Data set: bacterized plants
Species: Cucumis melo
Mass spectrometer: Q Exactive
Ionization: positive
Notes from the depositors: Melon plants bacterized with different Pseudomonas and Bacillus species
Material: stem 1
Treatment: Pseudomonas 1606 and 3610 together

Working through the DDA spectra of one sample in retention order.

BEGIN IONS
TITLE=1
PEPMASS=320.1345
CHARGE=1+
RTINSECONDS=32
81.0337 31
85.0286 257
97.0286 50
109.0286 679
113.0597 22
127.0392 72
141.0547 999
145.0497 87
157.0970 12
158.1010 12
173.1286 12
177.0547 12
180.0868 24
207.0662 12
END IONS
Ion formula C13H22NO8+; adduct and structure open. Class: Organooxygen compounds.
Fragment ions: 145.0497 C6H9O4+; 141.0547 C7H9O3+; 127.0392 C6H7O3+; 109.0286 C6H5O2+; 97.0286 C5H5O2+; 85.0286 C4H5O2+

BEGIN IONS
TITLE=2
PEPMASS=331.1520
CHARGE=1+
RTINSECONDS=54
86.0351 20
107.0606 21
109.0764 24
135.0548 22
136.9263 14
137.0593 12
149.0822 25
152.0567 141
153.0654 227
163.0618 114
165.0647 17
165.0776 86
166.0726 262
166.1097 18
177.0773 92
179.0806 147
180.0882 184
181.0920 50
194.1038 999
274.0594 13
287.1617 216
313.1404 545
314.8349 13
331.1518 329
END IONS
Likely formula C15H18N6O3 ([M+H]+, ion C15H19N6O3+). Class: Pteridines and derivatives.
Candidates for C15H18N6O3 [M+H]+, with the chance of each: 0.45 CN1c2c(nc(N)[nH]c2=O)NCC1CNc1ccc(C(=O)O)cc1; 0.16 Nc1nc2c(c(=O)[nH]1)NC(CCNc1ccc(C(=O)O)cc1)CN2; 0.39 something else
Fragment ions: 331.1518 precursor; 313.1404 C15H17N6O2+ (H2O lost); 287.1617 C14H19N6O+ (CO2 lost); 194.1038 C8H12N5O+; 180.0882 C7H10N5O+; 179.0806 C7H9N5O+•; 177.0773 C8H9N4O+; 166.0726 C6H8N5O+; 165.0776 C7H9N4O+; 163.0618 C7H7N4O+; 153.0654 C7H9N2O2+; 152.0567 C5H6N5O+

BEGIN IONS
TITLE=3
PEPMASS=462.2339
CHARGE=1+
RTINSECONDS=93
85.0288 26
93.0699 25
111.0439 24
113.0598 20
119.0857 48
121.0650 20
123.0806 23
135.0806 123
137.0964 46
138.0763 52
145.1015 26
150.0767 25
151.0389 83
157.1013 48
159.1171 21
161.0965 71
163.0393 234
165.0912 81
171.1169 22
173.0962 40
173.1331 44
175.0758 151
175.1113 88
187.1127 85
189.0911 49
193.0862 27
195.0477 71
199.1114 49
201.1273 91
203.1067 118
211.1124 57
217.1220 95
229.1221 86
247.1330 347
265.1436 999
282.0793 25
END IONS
Likely formula C21H32O10 ([M+NH4]+, ion C21H36NO10+). Class: Prenol lipids.
Candidates for C21H32O10 [M+NH4]+, with the chance of each: 0.27 dihydrophaseic acid 4-O-glucoside, CC(C=CC1(O)C2(C)COC1(C)CC(OC1OC(CO)C(O)C(O)C1O)C2)=CC(=O)O; 0.05 CC1C2(OC3OC(CO)C(O)C(O)C3O)CC34CC(=O)OC3(CC(O)C4C)C1(C)CO2; 0.68 something else
Fragment ions: 265.1436 C15H21O4+; 247.1330 C15H19O3+; 229.1221 C15H17O2+; 217.1220 C14H17O2+; 211.1124 C15H15O+; 203.1067 C13H15O2+; 201.1273 C14H17O+; 199.1114 C14H15O+; 189.0911 C12H13O2+; 187.1127 C13H15O+; 175.1113 C12H15O+; 175.0758 C11H11O2+; 173.1331 C13H17+; 165.0912 C10H13O2+; 163.0393 C9H7O3+; 161.0965 C11H13O+; 157.1013 C12H13+; 151.0389 C8H7O3+; 137.0964 C9H13O+; 135.0806 C9H11O+; 119.0857 C9H11+

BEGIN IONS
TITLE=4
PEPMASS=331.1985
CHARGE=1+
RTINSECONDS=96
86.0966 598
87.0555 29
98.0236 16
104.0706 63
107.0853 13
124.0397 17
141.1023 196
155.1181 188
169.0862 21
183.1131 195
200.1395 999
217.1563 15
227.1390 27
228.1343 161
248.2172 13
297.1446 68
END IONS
Likely formula C14H26N4O5 ([M+H]+, ion C14H27N4O5+).
Fragment ions: 228.1343 C10H18N3O3+; 200.1395 C9H18N3O2+; 183.1131 C9H15N2O2+; 155.1181 C8H15N2O+; 141.1023 C7H13N2O+; 104.0706 C4H10NO2+; 86.0966 C5H12N+

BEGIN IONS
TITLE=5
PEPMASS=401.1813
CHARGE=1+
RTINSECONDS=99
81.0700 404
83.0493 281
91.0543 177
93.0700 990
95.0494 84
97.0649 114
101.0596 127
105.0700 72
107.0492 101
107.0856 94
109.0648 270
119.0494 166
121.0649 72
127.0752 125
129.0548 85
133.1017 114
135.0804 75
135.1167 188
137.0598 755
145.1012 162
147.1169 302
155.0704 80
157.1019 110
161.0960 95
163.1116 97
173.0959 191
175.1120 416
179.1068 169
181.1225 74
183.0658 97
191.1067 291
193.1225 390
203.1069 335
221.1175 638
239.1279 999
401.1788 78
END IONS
Likely formula C19H28O9 ([M+H]+, ion C19H29O9+).
Fragment ions: 401.1788 precursor; 239.1279 C13H19O4+; 221.1175 C13H17O3+; 203.1069 C13H15O2+; 193.1225 C12H17O2+; 191.1067 C12H15O2+; 183.0658 C9H11O4+; 181.1225 C11H17O2+; 179.1068 C11H15O2+; 175.1120 C12H15O+; 173.0959 C12H13O+; 163.1116 C11H15O+; 161.0960 C11H13O+; 157.1019 C12H13+; 155.0704 C8H11O3+; 147.1169 C11H15+; 145.1012 C11H13+; 137.0598 C8H9O2+; 135.1167 C10H15+; 135.0804 C9H11O+; 133.1017 C10H13+; 129.0548 C6H9O3+; 127.0752 C7H11O2+; 121.0649 C8H9O+; 119.0494 C8H7O+; 109.0648 C7H9O+; 107.0856 C8H11+; 107.0492 C7H7O+; 105.0700 C8H9+; 101.0596 C5H9O2+; 97.0649 C6H9O+; 95.0494 C6H7O+; 93.0700 C7H9+; 91.0543 C7H7+; 83.0493 C5H7O+; 81.0700 C6H9+

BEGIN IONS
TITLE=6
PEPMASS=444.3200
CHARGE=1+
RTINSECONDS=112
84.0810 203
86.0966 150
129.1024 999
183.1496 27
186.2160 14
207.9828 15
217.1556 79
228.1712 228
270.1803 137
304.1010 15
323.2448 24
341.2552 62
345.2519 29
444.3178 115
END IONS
Likely formula C21H41N5O5 ([M+H]+, ion C21H42N5O5+).
Fragment ions: 444.3178 precursor; 341.2552 C17H33N4O3+; 228.1712 C11H22N3O2+; 217.1556 C10H21N2O3+; 129.1024 C6H13N2O+; 86.0966 C5H12N+; 84.0810 C5H10N+

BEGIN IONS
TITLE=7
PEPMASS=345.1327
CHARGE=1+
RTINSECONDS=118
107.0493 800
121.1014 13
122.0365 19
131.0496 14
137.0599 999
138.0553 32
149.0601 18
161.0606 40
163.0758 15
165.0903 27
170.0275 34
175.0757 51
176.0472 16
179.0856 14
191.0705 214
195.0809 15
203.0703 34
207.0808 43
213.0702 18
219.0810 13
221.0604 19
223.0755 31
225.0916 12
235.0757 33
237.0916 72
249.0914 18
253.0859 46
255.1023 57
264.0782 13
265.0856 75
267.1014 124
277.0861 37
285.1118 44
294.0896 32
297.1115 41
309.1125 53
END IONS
Ion formula C19H21O6+; adduct and structure open.
Fragment ions: 309.1125 C19H17O4+ (2 H2O lost); 297.1115 C18H17O4+ (CH4O2 lost); 285.1118 C17H17O4+ (C2H4O2 lost); 267.1014 C17H15O3+ (C2H6O3 lost); 265.0856 C17H13O3+ (C2H8O3 lost); 255.1023 C16H15O3+ (C3H6O3 lost); 253.0859 C16H13O3+ (C3H8O3 lost); 237.0916 C16H13O2+; 207.0808 C15H11O+; 191.0705 C11H11O3+; 175.0757 C11H11O2+; 161.0606 C10H9O2+; 137.0599 C8H9O2+; 107.0493 C7H7O+

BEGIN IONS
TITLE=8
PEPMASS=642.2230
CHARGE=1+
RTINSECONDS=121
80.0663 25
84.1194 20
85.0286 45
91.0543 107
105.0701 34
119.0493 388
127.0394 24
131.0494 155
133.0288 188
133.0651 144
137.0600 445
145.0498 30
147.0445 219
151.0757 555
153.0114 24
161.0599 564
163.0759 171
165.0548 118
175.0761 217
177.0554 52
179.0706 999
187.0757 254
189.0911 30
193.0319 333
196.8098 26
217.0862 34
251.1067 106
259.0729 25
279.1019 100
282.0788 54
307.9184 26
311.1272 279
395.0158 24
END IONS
Ion formula C29H40NO13S+; adduct and structure open.
Fragment ions: 311.1272 C19H19O4+; 282.0788 C13H16NO4S+; 279.1019 C18H15O3+; 251.1067 C17H15O2+; 193.0319 C10H9O2S+; 187.0757 C12H11O2+; 179.0706 C10H11O3+; 177.0554 C10H9O3+; 175.0761 C11H11O2+; 165.0548 C9H9O3+; 163.0759 C10H11O2+; 161.0599 C10H9O2+; 151.0757 C9H11O2+; 147.0445 C9H7O2+; 137.0600 C8H9O2+; 133.0651 C9H9O+; 133.0288 C8H5O2+; 131.0494 C9H7O+; 119.0493 C8H7O+; 91.0543 C7H7+; 85.0286 C4H5O2+

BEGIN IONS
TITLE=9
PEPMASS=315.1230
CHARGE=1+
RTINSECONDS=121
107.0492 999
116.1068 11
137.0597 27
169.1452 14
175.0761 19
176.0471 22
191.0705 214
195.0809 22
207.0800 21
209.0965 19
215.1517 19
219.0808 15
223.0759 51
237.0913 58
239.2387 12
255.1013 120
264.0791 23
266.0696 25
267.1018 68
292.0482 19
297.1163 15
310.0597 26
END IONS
Best ion formula, uncertain: C18H19O5+.
Fragment ions: 267.1018 C17H15O3+ (CH4O2 lost); 255.1013 C16H15O3+ (C2H4O2 lost); 237.0913 C16H13O2+ (C2H6O3 lost); 223.0759 C15H11O2+ (C3H8O3 lost); 191.0705 C11H11O3+; 107.0492 C7H7O+

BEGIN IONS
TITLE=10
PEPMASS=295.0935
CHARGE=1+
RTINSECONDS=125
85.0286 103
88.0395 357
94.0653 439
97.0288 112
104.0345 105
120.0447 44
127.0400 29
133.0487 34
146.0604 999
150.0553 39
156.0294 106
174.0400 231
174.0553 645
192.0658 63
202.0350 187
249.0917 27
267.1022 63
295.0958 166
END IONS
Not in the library, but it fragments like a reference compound (CC(=O)NC(CC(=O)c1ccccc1N)C(=O)O) offset by +43.9898 = +CO2. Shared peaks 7, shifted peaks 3. Formula C13H14N2O6, [M+H]+. Most simply a carboxyl group added, position undetermined. The formula is firmer than the structure.
Fragment ions: 295.0958 precursor; 202.0350 C7H8NO6+ (C6H7N lost); 192.0658 C10H10NO3+; 174.0553 C10H8NO2+; 174.0400 C6H8NO5+; 150.0553 C8H8NO2+; 146.0604 C9H8NO+; 120.0447 C7H6NO+; 104.0345 C3H6NO3+; 94.0653 C6H8N+; 88.0395 C3H6NO2+

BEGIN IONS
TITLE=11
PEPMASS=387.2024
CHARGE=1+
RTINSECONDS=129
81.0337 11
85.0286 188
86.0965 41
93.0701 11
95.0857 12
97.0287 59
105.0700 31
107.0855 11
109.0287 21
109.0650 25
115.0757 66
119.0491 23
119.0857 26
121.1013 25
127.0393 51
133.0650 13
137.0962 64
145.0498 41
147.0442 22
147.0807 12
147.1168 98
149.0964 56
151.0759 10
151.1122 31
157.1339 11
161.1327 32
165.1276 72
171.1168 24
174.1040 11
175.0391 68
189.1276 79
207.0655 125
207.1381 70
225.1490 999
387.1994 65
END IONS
Likely formula C19H30O8 ([M+H]+, ion C19H31O8+).
Fragment ions: 387.1994 precursor; 225.1490 C13H21O3+; 207.1381 C13H19O2+; 207.0655 C11H11O4+; 189.1276 C13H17O+; 175.0391 C10H7O3+; 165.1276 C11H17O+; 149.0964 C10H13O+; 147.1168 C11H15+; 145.0498 C6H9O4+; 137.0962 C9H13O+; 127.0393 C6H7O3+; 115.0757 C6H11O2+; 97.0287 C5H5O2+; 85.0286 C4H5O2+

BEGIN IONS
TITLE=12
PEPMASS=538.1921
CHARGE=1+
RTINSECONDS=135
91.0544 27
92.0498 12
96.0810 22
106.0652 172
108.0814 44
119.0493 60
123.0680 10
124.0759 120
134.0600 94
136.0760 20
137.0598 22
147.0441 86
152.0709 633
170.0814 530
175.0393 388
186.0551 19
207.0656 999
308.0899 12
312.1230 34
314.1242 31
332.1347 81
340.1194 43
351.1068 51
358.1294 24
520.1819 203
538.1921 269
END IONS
Likely formula C25H31NO12 ([M+H]+, ion C25H32NO12+).
Candidates for C25H31NO12 [M+H]+, with the chance of each: 0.19 COc1cc(C=CC(=O)OCC2OC(OCc3cnc(C)c(O)c3CO)C(O)C(O)C2O)cc(OC)c1O (in silico); 0.81 something else
Fragment ions: 538.1921 precursor; 520.1819 C25H30NO11+ (H2O lost); 351.1068 C17H19O8+; 340.1194 C19H18NO5+; 332.1347 C14H22NO8+; 207.0656 C11H11O4+; 175.0393 C10H7O3+; 170.0814 C8H12NO3+; 152.0709 C8H10NO2+; 147.0441 C9H7O2+; 134.0600 C8H8NO+; 124.0759 C7H10NO+; 119.0493 C8H7O+; 108.0814 C7H10N+; 106.0652 C7H8N+

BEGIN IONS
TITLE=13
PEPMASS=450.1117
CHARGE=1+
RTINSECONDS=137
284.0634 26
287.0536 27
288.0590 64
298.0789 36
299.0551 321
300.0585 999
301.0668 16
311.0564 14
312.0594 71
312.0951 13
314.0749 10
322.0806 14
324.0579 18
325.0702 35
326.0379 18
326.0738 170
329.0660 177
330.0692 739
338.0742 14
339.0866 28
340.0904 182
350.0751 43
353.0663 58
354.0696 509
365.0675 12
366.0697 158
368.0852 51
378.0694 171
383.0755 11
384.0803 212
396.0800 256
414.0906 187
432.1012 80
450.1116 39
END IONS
The ion is best explained as C21H14F2N7O3+.
Fragment ions: 450.1116 precursor; 432.1012 C21H12F2N7O2+ (H2O lost); 414.0906 C21H10F2N7O+ (2 H2O lost); 368.0852 C19H12F2N3O3+ (C2H2N4 lost); 366.0697 C19H10F2N3O3+ (C2H4N4 lost); 354.0696 C18H10F2N3O3+ (C3H4N4 lost); 350.0751 C19H10F2N3O2+; 340.0904 C18H12F2N3O2+; 330.0692 C16H10F2N3O3+; 300.0585 C15H8F2N3O2+; 288.0590 C14H8F2N3O2+

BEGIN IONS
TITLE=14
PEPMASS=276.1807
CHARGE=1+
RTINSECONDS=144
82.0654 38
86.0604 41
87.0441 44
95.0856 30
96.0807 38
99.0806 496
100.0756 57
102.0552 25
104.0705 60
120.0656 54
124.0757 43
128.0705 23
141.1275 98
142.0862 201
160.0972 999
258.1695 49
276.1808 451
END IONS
Likely formula C13H25NO5 ([M+H]+, ion C13H26NO5+).
Fragment ions: 276.1808 precursor; 258.1695 C13H24NO4+ (H2O lost); 160.0972 C7H14NO3+; 142.0862 C7H12NO2+; 141.1275 C9H17O+; 124.0757 C7H10NO+; 120.0656 C4H10NO3+; 104.0705 C4H10NO2+; 100.0756 C5H10NO+; 99.0806 C6H11O+; 87.0441 C4H7O2+; 86.0604 C4H8NO+

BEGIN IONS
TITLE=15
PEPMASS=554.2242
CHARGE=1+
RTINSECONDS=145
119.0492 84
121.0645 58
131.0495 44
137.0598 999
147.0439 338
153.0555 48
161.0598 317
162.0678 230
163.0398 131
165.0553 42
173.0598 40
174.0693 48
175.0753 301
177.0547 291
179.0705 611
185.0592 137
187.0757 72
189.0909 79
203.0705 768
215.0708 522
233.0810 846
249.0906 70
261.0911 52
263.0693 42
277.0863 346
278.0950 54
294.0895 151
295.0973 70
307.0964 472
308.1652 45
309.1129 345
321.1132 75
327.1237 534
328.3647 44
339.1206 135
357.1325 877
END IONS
Likely formula C26H32O12 ([M+NH4]+, ion C26H36NO12+).
Fragment ions: 357.1325 C20H21O6+; 327.1237 C19H19O5+; 308.1652 C20H22NO2+; 295.0973 C18H15O4+; 294.0895 C18H14O4+•; 277.0863 C18H13O3+; 261.0911 C18H13O2+; 249.0906 C17H13O2+; 233.0810 C13H13O4+; 215.0708 C13H11O3+; 203.0705 C12H11O3+; 189.0909 C12H13O2+; 187.0757 C12H11O2+; 185.0592 C12H9O2+; 179.0705 C10H11O3+; 177.0547 C10H9O3+; 175.0753 C11H11O2+; 173.0598 C11H9O2+; 165.0553 C9H9O3+; 163.0398 C9H7O3+; 162.0678 C10H10O2+•; 161.0598 C10H9O2+; 153.0555 C8H9O3+; 147.0439 C9H7O2+; 137.0598 C8H9O2+; 131.0495 C9H7O+; 121.0645 C8H9O+; 119.0492 C8H7O+

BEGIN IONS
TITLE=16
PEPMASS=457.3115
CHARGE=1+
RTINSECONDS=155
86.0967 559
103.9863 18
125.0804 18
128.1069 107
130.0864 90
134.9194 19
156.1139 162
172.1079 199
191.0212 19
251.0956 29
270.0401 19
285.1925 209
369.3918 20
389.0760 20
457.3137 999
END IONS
Likely formula C21H40N6O5 ([M+H]+, ion C21H41N6O5+).
Fragment ions: 457.3137 precursor; 285.1925 C13H25N4O3+; 172.1079 C7H14N3O2+; 156.1139 C7H14N3O+; 130.0864 C6H12NO2+; 128.1069 C7H14NO+; 86.0967 C5H12N+

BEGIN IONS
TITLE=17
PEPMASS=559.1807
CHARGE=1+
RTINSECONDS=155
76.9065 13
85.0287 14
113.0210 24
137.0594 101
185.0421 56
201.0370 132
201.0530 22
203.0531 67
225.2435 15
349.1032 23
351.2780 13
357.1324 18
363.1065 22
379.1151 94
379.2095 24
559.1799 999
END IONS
Likely formula C26H32O12 ([M+Na]+, ion C26H32NaO12+).
Fragment ions: 559.1799 precursor; 379.1151 C20H20NaO6+; 203.0531 C6H12NaO6+; 201.0530 C10H10NaO3+; 201.0370 C6H10NaO6+; 185.0421 C6H10NaO5+; 137.0594 C8H9O2+; 113.0210 C3H6NaO3+; 85.0287 C4H5O2+

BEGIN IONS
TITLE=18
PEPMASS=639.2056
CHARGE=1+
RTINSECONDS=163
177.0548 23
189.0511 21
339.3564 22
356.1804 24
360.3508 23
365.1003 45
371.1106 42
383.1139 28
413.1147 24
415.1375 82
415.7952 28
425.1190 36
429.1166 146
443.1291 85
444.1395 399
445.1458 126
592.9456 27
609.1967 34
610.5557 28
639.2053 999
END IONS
Likely formula C31H36O13 ([M+Na]+, ion C31H36NaO13+).
Fragment ions: 639.2053 precursor; 609.1967 C30H34NaO12+ (CH2O lost); 444.1395 C21H25NaO9+•; 429.1166 C20H22NaO9+; 383.1139 C21H19O7+; 371.1106 C18H20NaO7+; 365.1003 C19H18NaO6+; 177.0548 C10H9O3+
